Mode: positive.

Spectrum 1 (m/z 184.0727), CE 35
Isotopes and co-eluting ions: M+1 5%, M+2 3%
# Abundant, 33-100%
86.0967 [C5H12N+ loss of H3PO4], 184.0730 [precursor]
# Less abundant, 8-33%
60.0814 [C3H10N+ protonated trimethylamine], 124.9995 [C2H6O4P+ loss of C3H9N]
# Low abundance, 0-8%
102.9257, 120.9761, 134.1741, 152.9398
[M]+ of C5H15NO4P: Phosphocholine, C[N+](C)(C)CCOP(=O)([O-])O. Estimated probability 0.94. RT 639 s.
Possible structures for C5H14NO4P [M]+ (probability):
- Phosphocholine, C[N+](C)(C)CCOP(=O)([O-])O, p=0.94
- not listed, p=0.06

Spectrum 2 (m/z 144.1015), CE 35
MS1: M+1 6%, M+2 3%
# Abundant, 33-100%
72.0812 [C4H10N+ loss of C3H4O2], 87.0444 [C4H7O2+ loss of C3H7N], 112.1121
# Less abundant, 8-33%
60.0813 [C3H10N+ loss of C4H4O2], 72.0776, 129.1384
Composition C7H14NO2+; not identified further. Estimated probability 0.97. RT 659 s.

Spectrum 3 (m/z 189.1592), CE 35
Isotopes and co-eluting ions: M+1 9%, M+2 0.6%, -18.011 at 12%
# Abundant, 33-100%
84.0812 [C5H10N+], 130.0861 [C6H12NO2+ loss of C3H9N], 189.1594 [precursor]
# Less abundant, 8-33%
60.0814 [C3H10N+]
Composition C9H21N2O2+; not identified further. Likely class: Carboxylic acids and derivatives. Estimated probability 1.00. RT 701 s.

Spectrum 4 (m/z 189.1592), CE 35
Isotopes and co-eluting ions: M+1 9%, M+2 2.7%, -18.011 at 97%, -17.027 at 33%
# Abundant, 33-100%
84.0812 [C5H10N+], 130.0861 [C6H12NO2+ loss of C3H9N], 189.1589 [precursor]
# Less abundant, 8-33%
60.0814 [C3H10N+], 70.0658 [C4H8N+], 74.0717, 116.0705 [C5H10NO2+ loss of C4H11N], 144.1129
# Low abundance, 0-8%
57.0455 [C2H5N2+], 135.0237
Composition C9H21N2O2+; not identified further. Likely class: Carboxylic acids and derivatives. Estimated probability 1.00. RT 725 s.

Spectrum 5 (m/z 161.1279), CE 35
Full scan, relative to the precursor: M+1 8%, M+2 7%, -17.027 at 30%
# Abundant, 33-100%
72.0813, 84.0812 [C5H10N+ loss of C2H7NO2], 130.0861 [C6H12NO2+ loss of CH5N]
# Less abundant, 8-33%
144.1014 [C7H14NO2+ loss of NH3], 161.1277 [precursor]
# Low abundance, 0-8%
98.0965 [C6H12N+ loss of CH5NO2]
Level 2: N-Methyllysine | C7H16N2O2 | [M+H]+ | CNCCCCC(N)C(=O)O. Compound class: Carboxylic acids and derivatives. RT 729 s.

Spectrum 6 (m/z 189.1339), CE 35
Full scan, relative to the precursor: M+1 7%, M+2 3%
# Abundant, 33-100%
70.0657 [C4H8N+], 74.0718, 84.0812, 116.0706 [C5H10NO2+ (*CCCC(N)C(=O)O)], 130.0862, 144.1132 [C6H14N3O+ loss of CH3NO], 189.1343 [precursor]
# Less abundant, 8-33%
60.0814, 72.0812 [C4H10N+], 115.0869 [C5H11N2O+ loss of C2H6N2O], 126.1026 [C6H12N3+ loss of CH5NO2], 133.0967 [C5H13N2O2+ (*NCCCC(N)C(=O)O)], 158.0925 [C6H12N3O2+ loss of CH5N], 172.1078 [C7H14N3O2+ loss of NH3]
Targinine, C7H16N4O2, [M+H]+, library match (level 2). SMILES NC(CCCNC(=N)NC)C(=O)O Regioisomers cannot be ruled out by MS2. Compound class: Carboxylic acids and derivatives. RT 735 s.

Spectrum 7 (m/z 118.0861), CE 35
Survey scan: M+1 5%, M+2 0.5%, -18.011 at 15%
# Abundant, 33-100%
118.0862 [precursor]
# Low abundance, 0-8%
56.9565, 58.0659 [C3H8N+ loss of C2H4O2], 59.0735, 65.0248
Composition C5H12NO2+; not identified further. Likely class: Carboxylic acids and derivatives. Estimated probability 1.00. RT 749 s.

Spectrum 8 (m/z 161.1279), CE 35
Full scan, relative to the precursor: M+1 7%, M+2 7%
# Abundant, 33-100%
84.0812 [C5H10N+ loss of C2H7NO2], 130.0861 [C6H12NO2+ loss of CH5N]
# Less abundant, 8-33%
161.1279 [precursor]
# Low abundance, 0-8%
98.0966 [C6H12N+ loss of CH5NO2]
C7H16N2O2, seen as [M+H]+. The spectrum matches N-Methyllysine, CNCCCCC(N)C(=O)O (MSI level 2). Compound class: Carboxylic acids and derivatives. RT 752 s.

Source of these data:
Organism: Mus musculus
Instrument: Thermo Q Exactive Orbitrap
Sample metadata: genotype: Akita (diabetic dam); material: placenta; method: HILIC, polarity switching, 13C-glucose tracing; chromatography: HILIC; SeQuant ZIC-HILIC (150 x 2.1mm,5um)
Data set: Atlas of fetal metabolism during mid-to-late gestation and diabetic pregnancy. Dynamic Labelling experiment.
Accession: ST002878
